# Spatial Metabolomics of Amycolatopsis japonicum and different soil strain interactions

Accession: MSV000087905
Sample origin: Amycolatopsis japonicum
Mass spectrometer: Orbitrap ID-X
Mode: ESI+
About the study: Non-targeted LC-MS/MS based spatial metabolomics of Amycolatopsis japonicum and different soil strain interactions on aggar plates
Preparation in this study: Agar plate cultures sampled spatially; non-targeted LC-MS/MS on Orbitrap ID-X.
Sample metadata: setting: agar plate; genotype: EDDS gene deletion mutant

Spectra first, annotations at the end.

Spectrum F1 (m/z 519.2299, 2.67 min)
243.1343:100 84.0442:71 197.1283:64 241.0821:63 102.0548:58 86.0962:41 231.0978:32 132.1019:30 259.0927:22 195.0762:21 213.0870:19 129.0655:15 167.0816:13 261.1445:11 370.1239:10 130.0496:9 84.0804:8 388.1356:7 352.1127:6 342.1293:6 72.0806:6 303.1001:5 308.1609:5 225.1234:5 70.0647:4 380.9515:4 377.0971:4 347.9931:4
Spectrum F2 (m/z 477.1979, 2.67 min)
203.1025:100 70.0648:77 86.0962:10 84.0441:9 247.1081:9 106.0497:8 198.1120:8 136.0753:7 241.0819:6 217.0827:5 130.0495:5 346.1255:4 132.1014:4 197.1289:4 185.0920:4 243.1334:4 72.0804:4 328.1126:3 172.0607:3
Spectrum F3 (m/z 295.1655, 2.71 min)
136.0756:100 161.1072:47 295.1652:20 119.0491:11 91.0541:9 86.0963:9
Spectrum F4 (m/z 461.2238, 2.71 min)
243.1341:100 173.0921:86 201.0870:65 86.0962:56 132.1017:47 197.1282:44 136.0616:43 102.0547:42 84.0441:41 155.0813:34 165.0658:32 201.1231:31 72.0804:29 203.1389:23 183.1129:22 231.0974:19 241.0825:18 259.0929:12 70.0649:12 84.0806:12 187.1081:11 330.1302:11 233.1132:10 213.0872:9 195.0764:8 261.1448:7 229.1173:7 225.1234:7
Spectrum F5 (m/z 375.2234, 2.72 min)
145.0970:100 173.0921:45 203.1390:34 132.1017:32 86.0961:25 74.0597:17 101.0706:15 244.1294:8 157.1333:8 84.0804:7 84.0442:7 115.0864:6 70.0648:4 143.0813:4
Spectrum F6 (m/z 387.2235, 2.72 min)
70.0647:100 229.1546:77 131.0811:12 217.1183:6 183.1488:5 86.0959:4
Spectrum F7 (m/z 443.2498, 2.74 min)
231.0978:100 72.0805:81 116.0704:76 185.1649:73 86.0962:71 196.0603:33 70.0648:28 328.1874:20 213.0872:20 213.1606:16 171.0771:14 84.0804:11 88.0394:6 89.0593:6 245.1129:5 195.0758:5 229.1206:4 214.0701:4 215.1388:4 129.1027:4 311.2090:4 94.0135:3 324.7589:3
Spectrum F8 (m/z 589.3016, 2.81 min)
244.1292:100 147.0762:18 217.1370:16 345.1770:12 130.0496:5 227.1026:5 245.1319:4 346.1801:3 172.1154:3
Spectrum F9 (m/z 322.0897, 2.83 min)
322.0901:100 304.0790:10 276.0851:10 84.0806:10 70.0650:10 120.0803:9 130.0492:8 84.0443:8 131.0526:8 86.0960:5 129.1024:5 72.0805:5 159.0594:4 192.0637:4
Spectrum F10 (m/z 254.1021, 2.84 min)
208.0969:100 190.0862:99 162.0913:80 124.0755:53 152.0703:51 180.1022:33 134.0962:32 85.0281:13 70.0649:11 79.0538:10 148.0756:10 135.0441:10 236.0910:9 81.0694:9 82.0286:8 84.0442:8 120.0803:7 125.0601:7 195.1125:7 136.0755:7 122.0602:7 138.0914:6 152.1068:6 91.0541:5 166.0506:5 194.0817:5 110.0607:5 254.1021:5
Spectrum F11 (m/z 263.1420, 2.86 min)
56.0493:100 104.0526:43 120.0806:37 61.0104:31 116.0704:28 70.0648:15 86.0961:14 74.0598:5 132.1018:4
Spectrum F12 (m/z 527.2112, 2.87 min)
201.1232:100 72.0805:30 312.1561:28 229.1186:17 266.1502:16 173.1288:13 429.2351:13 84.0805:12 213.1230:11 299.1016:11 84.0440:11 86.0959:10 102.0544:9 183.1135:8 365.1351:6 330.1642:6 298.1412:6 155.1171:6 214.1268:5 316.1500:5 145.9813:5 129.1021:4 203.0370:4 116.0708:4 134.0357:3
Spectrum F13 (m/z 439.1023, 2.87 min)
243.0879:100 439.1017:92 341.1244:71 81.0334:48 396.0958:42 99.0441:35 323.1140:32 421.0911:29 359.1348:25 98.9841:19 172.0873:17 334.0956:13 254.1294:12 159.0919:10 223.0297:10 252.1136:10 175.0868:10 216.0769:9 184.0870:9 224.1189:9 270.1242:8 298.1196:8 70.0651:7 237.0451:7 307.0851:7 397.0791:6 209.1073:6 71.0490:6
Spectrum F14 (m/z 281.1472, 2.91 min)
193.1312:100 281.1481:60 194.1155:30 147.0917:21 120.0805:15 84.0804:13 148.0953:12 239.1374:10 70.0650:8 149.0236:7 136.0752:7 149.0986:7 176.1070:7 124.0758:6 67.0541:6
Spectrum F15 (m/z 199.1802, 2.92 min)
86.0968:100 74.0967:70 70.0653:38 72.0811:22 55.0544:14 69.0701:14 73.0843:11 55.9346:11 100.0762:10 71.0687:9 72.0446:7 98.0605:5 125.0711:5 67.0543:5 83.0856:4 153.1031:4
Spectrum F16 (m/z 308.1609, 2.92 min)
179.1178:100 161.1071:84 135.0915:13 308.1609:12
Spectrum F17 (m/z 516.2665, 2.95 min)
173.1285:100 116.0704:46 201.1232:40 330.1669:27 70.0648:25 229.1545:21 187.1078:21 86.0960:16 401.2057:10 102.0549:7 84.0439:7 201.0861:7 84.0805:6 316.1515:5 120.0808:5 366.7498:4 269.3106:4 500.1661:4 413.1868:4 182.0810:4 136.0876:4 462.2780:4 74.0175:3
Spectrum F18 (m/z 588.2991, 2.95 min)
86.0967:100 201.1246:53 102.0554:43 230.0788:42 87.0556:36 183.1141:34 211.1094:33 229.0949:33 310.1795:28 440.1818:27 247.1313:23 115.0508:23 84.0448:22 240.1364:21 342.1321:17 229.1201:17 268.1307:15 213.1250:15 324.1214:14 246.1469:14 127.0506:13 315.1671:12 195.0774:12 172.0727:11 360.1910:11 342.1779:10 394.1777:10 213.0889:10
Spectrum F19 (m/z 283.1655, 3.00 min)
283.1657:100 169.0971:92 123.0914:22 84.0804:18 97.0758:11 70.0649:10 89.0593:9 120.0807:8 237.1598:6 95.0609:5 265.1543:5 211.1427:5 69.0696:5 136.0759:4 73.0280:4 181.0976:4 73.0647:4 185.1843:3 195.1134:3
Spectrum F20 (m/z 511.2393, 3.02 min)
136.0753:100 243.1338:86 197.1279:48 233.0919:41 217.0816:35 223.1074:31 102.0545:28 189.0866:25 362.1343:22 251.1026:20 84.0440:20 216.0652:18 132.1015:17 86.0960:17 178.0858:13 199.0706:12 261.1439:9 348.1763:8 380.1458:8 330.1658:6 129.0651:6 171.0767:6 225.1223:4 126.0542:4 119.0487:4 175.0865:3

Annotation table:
F1 (519.2299): Likely formula C21H34N4O11 ([M+H]+, ion C21H35N4O11+).
Ranked candidates for C21H34N4O11 [M+H]+: 0.09 CC(C)CC(NC(=O)C(CCC(=O)O)NC(=O)C(CCC(=O)O)NC(=O)C(N)CCC(=O)O)C(=O)O (in silico); 0.06 CCC(C)C(NC(=O)C(CCC(=O)O)NC(=O)C(CCC(=O)O)NC(=O)C(N)CCC(=O)O)C(=O)O (in silico); 0.85 none of these
F2 (477.1979): Likely formula C22H28N4O8 ([M+H]+, ion C22H29N4O8+). Class: Polypeptides.
Ranked candidates for C22H28N4O8 [M+H]+: 0.21 O=C1CCC(C(=O)NC(Cc2ccc(O)cc2)C(=O)N2CCCC2C(=O)NC(CO)C(=O)O)N1 (in silico); 0.79 none of these
F3 (295.1655): H-Tyr-Leu-OH, CC(C)CC(NC(=O)C(N)Cc1ccc(O)cc1)C(=O)O or a close isomer (C15H22N2O4, [M+H]+). Class: Carboxylic acids and derivatives. Estimated probability 0.91.
Ranked candidates for C15H22N2O4 [M+H]+: 0.39 H-Tyr-Leu-OH, CC(C)CC(NC(=O)C(N)Cc1ccc(O)cc1)C(=O)O; 0.09 H-Tyr-Ile-OH, CCC(C)C(NC(=O)C(N)Cc1ccc(O)cc1)C(=O)O; 0.52 none of these
F4 (461.2238): Likely formula C19H32N4O9 ([M+H]+, ion C19H33N4O9+). Class: Polypeptides.
F5 (375.2234): Likely formula C16H30N4O6 ([M+H]+, ion C16H31N4O6+). Class: Polypeptides.
Ranked candidates for C16H30N4O6 [M+H]+: 0.07 CC(C)CC(NC(=O)C(C)NC(=O)C(C)NC(=O)C(N)C(C)O)C(=O)O (in silico); 0.04 CCC(C)C(NC(=O)C(C)NC(=O)C(C)NC(=O)C(N)C(C)O)C(=O)O (in silico); 0.03 CC(C)CC(NC(=O)C(C)NC(=O)C(N)C(C)O)C(=O)NC(C)C(=O)O; 0.86 none of these
F6 (387.2235): Likely formula C17H30N4O6 ([M+H]+, ion C17H31N4O6+). Class: Polypeptides. Estimated probability 0.98.
Ranked candidates for C17H30N4O6 [M+H]+: 0.08 CCC(C)C(NC(=O)C1CCCN1C(=O)CNC(=O)C(N)C(C)O)C(=O)O (in silico); 0.05 CC(C)CC(NC(=O)C1CCCN1C(=O)CNC(=O)C(N)C(C)O)C(=O)O (in silico); 0.87 none of these
F7 (443.2498): Likely formula C20H34N4O7 ([M+H]+, ion C20H35N4O7+). Estimated probability 0.97.
F8 (589.3016): Likely formula C25H44N6O8S ([M+H]+, ion C25H45N6O8S+). Class: Polypeptides.
F9 (322.0897): Composition C13H17NNaO7+; not identified further. Another ion of the same compound would help confirm this. Estimated probability 0.93.
F10 (254.1021): Composition C12H16NO5+; not identified further.
F11 (263.1420): Likely formula C11H22N2O3S ([M+H]+, ion C11H23N2O3S+). Class: Carboxylic acids and derivatives. Estimated probability 0.98.
Ranked candidates for C11H22N2O3S [M+H]+: 0.42 methionylisoleucine, CCC(C)C(NC(=O)C(N)CCSC)C(=O)O; 0.58 none of these
F12 (527.2112): Likely formula C19H35N4O11P ([M+H]+, ion C19H36N4O11P+). Estimated probability 0.97.
F13 (439.1023): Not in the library, but it fragments like flavin mononucleotide (Cc1cc2nc3c(=O)[nH]c(=O)nc-3n(CC(O)C(O)C(O)COP(=O)(O)O)c2cc1C) offset by -18.0106 = -H2O. Ion formula C17H20N4O8P+. Probably water lost: an anhydro form, or an in-source dehydration ion of the same compound; the site is not known. The link is tentative.
F14 (281.1472): Likely formula C12H22N2O4 ([M+Na]+, ion C12H22N2NaO4+). Class: Carboxylic acids and derivatives.
Ranked candidates for C12H22N2O4 [M+Na]+: 0.12 CCCC(=O)NCCCCC(NC(C)=O)C(=O)O (in silico); 0.03 CC(=O)NCCCCCCC(NC(C)=O)C(=O)O (in silico); 0.85 none of these
F15 (199.1802): Composition C11H23N2O+; not identified further.
F16 (308.1609): Ion formula probably C15H22N3O4+.
F17 (516.2665): Likely formula C22H37N5O9 ([M+H]+, ion C22H38N5O9+). Class: Polypeptides. Estimated probability 0.98.
F18 (588.2991): Likely formula C24H41N7O10 ([M+H]+, ion C24H42N7O10+). Estimated probability 0.95.
F19 (283.1655): Composition C14H23N2O4+; not identified further. Class: Carboxylic acids and derivatives.
F20 (511.2393): Likely formula C23H34N4O9 ([M+H]+, ion C23H35N4O9+). Class: Polypeptides. Estimated probability 1.00.
